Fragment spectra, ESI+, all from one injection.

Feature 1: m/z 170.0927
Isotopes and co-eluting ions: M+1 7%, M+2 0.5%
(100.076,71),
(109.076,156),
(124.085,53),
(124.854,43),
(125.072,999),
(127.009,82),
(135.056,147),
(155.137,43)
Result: C7H12N3O2+; most likely C7H11N3O2 as [M+H]+. No structure assigned. Likely class: Carboxylic acids and derivatives. tR 0.7 min. CE 15.
Peak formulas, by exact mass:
- 100.076 C5H10NO+
- 109.076 C6H9N2+
- 125.072 C6H9N2O+
- 135.056 C7H7N2O+
Structure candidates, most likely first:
- 1-Methyl-L-histidine, Cn1cnc(CC(N)C(=O)O)c1 as [M+H]+, p=0.25
- 3-methylhistidine, C[n+]1c[nH]cc1CC(N)C(=O)O as [M+H]+, p=0.03
- not listed, p=0.72

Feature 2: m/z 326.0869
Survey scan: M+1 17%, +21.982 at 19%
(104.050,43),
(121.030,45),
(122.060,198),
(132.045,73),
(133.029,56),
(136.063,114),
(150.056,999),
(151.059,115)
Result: C14H16NO8+; most likely C14H15NO8 as [M+H]+. No structure assigned. Likely class: Organooxygen compounds. tR 1.3 min. CE 15.
Peak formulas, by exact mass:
- 104.050 C7H6N+
- 122.060 C7H8NO+
- 132.045 C8H6NO+
- 133.029 C8H5O2+
- 150.056 C8H8NO2+

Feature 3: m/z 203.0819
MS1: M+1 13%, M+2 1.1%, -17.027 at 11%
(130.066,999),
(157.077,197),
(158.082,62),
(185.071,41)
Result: C11H11N2O2+; most likely C11H10N2O2 as [M+H]+. No structure assigned. tR 1.6 min. CE 15.
Peak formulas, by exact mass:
- 130.066 C9H8N+
- 157.077 C10H9N2+
- 185.071 C11H9N2O+
Structure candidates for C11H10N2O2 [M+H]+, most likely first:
- Imino-tryptophan, N=C(Cc1c[nH]c2ccccc12)C(=O)O, p=0.09
- 2-(1H-1,4-benzodiazepin-3-yl)acetic acid, O=C(O)CC1=CNc2ccccc2C=N1, p=0.03
- not listed, p=0.88

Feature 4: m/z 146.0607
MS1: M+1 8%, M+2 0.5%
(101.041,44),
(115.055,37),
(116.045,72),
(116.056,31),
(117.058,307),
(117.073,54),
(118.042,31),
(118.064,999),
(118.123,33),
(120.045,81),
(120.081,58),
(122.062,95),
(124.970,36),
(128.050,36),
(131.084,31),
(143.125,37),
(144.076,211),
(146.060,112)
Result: Composition C9H8NO+; not identified further. Possibly formed in the source. tR 2.0 min. CE 15.
Peak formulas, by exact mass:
- 118.064 C8H8N+
- 120.045 C7H6NO+
- 146.060 precursor

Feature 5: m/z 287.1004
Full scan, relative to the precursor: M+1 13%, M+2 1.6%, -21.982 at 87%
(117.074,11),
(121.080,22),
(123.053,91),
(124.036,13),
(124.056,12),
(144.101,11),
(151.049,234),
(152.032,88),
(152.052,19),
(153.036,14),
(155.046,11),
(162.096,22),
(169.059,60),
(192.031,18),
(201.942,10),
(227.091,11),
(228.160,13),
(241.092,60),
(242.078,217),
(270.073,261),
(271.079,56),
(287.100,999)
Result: [M+Na]+ of C13H16N2O4: Phenylacetylglutamine, NC(=O)CCC(NC(=O)Cc1ccccc1)C(=O)O. Likely class: Carboxylic acids and derivatives. tR 2.3 min. CE 15.
Peak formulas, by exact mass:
- 123.053 C4H8N2NaO+
- 124.036 C4H7NNaO2+
- 144.101 C7H14NO2+
- 152.032 C5H7NNaO3+
- 169.059 C5H10N2NaO3+
- 242.078 C12H13NNaO3+
- 270.073 C13H13NNaO4+
- 287.100 precursor
Structure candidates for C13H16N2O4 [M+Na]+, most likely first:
- Phenylacetylglutamine, NC(=O)CCC(NC(=O)Cc1ccccc1)C(=O)O, p=0.91
- not listed, p=0.09

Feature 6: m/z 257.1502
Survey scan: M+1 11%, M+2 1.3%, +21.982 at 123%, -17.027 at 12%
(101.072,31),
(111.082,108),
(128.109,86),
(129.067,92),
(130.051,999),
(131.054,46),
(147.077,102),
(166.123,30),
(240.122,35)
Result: C12H21N2O4+; most likely C12H20N2O4 as [M+H]+. No structure assigned. tR 3.0 min. CE 15.
Peak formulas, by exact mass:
- 111.082 C7H11O+
- 129.067 C5H9N2O2+
- 130.051 C5H8NO3+
- 147.077 C5H11N2O3+
Structure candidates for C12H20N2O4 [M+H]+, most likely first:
- C=CCCCCC(=O)NC(CCC(N)=O)C(=O)O (in silico), p=0.08
- N(2)-[(2E)-3-methylhex-2-enoyl]-glutamine, CCCC(C)=CC(=O)NC(CCC(N)=O)C(=O)O, p=0.03
- not listed, p=0.89

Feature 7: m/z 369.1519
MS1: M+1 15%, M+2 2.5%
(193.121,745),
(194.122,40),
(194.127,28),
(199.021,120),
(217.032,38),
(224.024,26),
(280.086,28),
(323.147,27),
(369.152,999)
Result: C16H26NaO8+; most likely C16H26O8 as [M+Na]+. No structure assigned. tR 4.4 min. CE 15.
Peak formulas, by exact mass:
- 193.121 C10H18NaO2+
- 199.021 C6H8NaO6+
- 217.032 C6H10NaO7+
- 369.152 precursor

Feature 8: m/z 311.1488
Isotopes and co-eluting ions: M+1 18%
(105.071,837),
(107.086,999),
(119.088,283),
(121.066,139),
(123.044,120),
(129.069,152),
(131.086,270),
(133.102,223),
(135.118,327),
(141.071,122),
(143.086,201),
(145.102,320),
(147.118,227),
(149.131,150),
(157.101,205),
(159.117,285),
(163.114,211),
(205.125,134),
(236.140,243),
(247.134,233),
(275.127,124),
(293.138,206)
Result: C16H23O6+; most likely C16H22O6 as [M+H]+. No structure assigned. tR 4.4 min. CE 15.
Peak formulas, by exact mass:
- 105.071 C8H9+
- 107.086 C8H11+
- 121.066 C8H9O+
- 123.044 C7H7O2+
- 129.069 C10H9+
- 131.086 C10H11+
- 133.102 C10H13+
- 135.118 C10H15+
- 141.071 C11H9+
- 143.086 C11H11+
- 145.102 C11H13+
- 147.118 C11H15+
- 149.131 C11H17+
- 157.101 C12H13+
- 159.117 C12H15+
- 247.134 C15H19O3+
- 275.127 C16H19O4+
- 293.138 C16H21O5+

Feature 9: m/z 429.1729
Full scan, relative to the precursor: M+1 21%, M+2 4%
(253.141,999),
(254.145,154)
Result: Composition C18H30NaO10+; not identified further. tR 4.5 min. CE 15.
Peak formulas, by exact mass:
- 253.141 C12H22NaO4+

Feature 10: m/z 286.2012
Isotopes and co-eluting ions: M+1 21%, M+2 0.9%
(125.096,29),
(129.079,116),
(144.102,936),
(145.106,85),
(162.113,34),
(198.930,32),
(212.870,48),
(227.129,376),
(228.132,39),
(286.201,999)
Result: Composition C15H28NO4+; not identified further. tR 5.2 min. CE 15.
Peak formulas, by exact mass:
- 144.102 C7H14NO2+
- 227.129 C12H19O4+
- 286.201 precursor

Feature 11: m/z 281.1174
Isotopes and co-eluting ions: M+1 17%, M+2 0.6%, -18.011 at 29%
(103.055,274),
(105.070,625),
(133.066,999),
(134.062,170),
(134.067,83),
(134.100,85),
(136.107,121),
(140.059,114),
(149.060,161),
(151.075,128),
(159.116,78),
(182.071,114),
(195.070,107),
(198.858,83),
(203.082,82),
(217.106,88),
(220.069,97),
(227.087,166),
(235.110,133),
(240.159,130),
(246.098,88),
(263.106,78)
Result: Composition C18H17O3+; not identified further. tR 5.4 min. CE 15.
Peak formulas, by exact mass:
- 103.055 C8H7+
- 105.070 C8H9+
- 133.066 C9H9O+
- 149.060 C9H9O2+
- 151.075 C9H11O2+
- 227.087 C18H11+
- 235.110 C17H15O+
- 263.106 C18H15O2+

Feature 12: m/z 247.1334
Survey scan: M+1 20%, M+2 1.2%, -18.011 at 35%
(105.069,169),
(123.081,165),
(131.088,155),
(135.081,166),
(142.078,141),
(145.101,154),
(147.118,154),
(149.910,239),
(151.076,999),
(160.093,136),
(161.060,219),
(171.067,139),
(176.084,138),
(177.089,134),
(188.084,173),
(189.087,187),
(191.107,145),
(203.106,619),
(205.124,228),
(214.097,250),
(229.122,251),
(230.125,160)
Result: Composition C15H19O3+; not identified further. tR 5.4 min. CE 15.
Peak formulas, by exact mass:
- 105.069 C8H9+
- 123.081 C8H11O+
- 135.081 C9H11O+
- 145.101 C11H13+
- 147.118 C11H15+
- 151.076 C9H11O2+
- 161.060 C10H9O2+
- 191.107 C12H15O2+
- 203.106 C13H15O2+
- 205.124 C13H17O2+
- 229.122 C15H17O2+

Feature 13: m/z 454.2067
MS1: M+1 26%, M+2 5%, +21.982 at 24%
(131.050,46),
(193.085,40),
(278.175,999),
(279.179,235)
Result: C22H32NO9+; most likely C22H31NO9 as [M+H]+. No structure assigned. Likely class: Organooxygen compounds. tR 5.8 min. CE 15.
Peak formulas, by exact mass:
- 131.050 C9H7O+
- 278.175 C16H24NO3+
Structure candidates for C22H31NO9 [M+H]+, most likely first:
- O=C(O)C1OC(Oc2cc(CCCCC(=O)N3CCCCC3)ccc2O)C(O)C(O)C1O (in silico), p=0.10
- O=C(O)C1OC(Oc2ccc(CCCCC(=O)N3CCCCC3)cc2O)C(O)C(O)C1O (in silico), p=0.07
- not listed, p=0.83

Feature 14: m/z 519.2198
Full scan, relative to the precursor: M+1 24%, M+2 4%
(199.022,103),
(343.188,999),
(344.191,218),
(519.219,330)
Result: C25H36NaO10+; most likely C25H36O10 as [M+Na]+. No structure assigned. tR 5.9 min. CE 15.
Peak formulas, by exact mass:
- 199.022 C6H8NaO6+
- 343.188 C19H28NaO4+
- 519.219 precursor

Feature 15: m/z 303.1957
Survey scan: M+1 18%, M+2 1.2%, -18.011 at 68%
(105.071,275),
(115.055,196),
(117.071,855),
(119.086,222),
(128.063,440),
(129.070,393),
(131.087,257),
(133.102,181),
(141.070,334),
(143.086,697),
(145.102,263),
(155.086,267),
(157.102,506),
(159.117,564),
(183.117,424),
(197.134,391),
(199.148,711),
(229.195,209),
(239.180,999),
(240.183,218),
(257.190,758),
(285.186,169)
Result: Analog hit: a known compound | CC1C(=O)CC2C3CCC(C(=O)O)C12CC3(C)CO | [M+H-H2O]+ | delta +54.0470 | +C4H6. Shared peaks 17, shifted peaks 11. That gives C19H27O3+. The link is tentative. tR 5.9 min. CE 15.
Peak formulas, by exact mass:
- 105.071 C8H9+
- 115.055 C9H7+
- 117.071 C9H9+
- 119.086 C9H11+
- 129.070 C10H9+
- 131.087 C10H11+
- 133.102 C10H13+
- 141.070 C11H9+
- 143.086 C11H11+
- 145.102 C11H13+
- 155.086 C12H11+
- 157.102 C12H13+
- 159.117 C12H15+
- 183.117 C14H15+
- 197.134 C15H17+
- 199.148 C15H19+
- 229.195 C17H25+
- 239.180 C18H23+
- 257.190 C18H25O+
- 285.186 C19H25O2+

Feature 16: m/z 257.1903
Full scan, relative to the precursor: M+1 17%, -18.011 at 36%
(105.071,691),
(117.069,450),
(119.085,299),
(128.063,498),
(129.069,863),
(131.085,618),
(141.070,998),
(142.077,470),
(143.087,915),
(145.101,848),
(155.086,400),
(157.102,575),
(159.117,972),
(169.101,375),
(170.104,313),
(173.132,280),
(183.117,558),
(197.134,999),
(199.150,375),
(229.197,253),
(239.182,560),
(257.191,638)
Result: Composition C18H25O+; not identified further. May be an in-source fragment of scan 15. tR 5.9 min. CE 15.
Peak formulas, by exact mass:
- 105.071 C8H9+
- 117.069 C9H9+
- 119.085 C9H11+
- 129.069 C10H9+
- 131.085 C10H11+
- 141.070 C11H9+
- 145.101 C11H13+
- 155.086 C12H11+
- 157.102 C12H13+
- 159.117 C12H15+
- 169.101 C13H13+
- 173.132 C13H17+
- 183.117 C14H15+
- 197.134 C15H17+
- 199.150 C15H19+
- 229.197 C17H25+
- 257.191 precursor

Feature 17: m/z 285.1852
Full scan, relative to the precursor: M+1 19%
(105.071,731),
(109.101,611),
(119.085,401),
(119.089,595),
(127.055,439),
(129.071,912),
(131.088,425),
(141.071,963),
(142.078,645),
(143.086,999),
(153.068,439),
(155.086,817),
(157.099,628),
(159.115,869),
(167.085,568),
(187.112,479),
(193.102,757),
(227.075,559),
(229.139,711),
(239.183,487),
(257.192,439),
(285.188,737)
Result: Composition C19H25O2+; not identified further. tR 5.9 min. CE 15.
Peak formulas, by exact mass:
- 105.071 C8H9+
- 109.101 C8H13+
- 119.085 C9H11+
- 127.055 C10H7+
- 129.071 C10H9+
- 141.071 C11H9+
- 143.086 C11H11+
- 155.086 C12H11+
- 167.085 C13H11+
- 187.112 C13H15O+
- 257.192 C18H25O+
- 285.188 precursor

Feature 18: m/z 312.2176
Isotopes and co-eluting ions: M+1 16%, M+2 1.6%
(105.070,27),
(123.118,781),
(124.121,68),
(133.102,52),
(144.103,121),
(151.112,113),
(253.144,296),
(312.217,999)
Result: Composition C17H30NO4+; not identified further. tR 6.1 min. CE 15.
Peak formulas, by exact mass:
- 123.118 C9H15+
- 133.102 C10H13+
- 144.103 C7H14NO2+
- 151.112 C10H15O+
- 253.144 C14H21O4+
- 312.217 precursor
Structure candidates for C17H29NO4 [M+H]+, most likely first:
- CC(C)=CCCC(C)=CC(=O)OC(CC(=O)[O-])C[N+](C)(C)C, p=0.23
- not listed, p=0.77

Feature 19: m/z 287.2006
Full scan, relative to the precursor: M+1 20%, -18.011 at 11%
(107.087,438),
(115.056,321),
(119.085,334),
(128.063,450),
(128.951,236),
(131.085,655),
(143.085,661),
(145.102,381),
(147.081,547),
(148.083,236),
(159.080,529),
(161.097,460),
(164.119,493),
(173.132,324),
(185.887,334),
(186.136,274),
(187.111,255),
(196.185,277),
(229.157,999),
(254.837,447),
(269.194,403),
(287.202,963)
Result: Composition C19H27O2+; not identified further. tR 6.5 min. CE 15.
Peak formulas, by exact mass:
- 107.087 C8H11+
- 119.085 C9H11+
- 131.085 C10H11+
- 143.085 C11H11+
- 145.102 C11H13+
- 147.081 C10H11O+
- 159.080 C11H11O+
- 161.097 C11H13O+
- 173.132 C13H17+
- 187.111 C13H15O+
- 229.157 C16H21O+
- 287.202 precursor
Structure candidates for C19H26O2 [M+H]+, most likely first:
- Methyldienolone, CC1(O)CCC2C3CCC4=CC(=O)CCC4=C3CCC21C, p=0.29
- C=C1CC2OC(C)(C)C3CC(=O)C(=C23)CC2C(C)CCC12, p=0.04
- CC1(O)CC2C3CCC4=CC(=O)CCC4=C3CCC2(C)C1, p=0.04
- 6-Dehydrotestosterone, CC12CCC(=O)C=C1C=CC1C2CCC2(C)C(O)CCC12, p=0.04
- not listed, p=0.59

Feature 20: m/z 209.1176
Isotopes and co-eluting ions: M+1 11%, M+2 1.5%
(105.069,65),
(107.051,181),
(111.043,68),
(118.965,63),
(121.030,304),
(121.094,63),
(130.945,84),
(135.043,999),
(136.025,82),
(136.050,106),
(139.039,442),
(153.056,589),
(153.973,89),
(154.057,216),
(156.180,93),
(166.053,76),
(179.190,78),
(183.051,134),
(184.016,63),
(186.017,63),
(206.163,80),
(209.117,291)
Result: Composition C12H17O3+; not identified further. tR 7.0 min. CE 15.
Peak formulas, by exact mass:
- 105.069 C8H9+
- 121.030 C7H5O2+
- 135.043 C8H7O2+
- 139.039 C7H7O3+
- 153.056 C8H9O3+
- 209.117 precursor

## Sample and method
Mass spectrometer: Waters SYNAPT G2-S
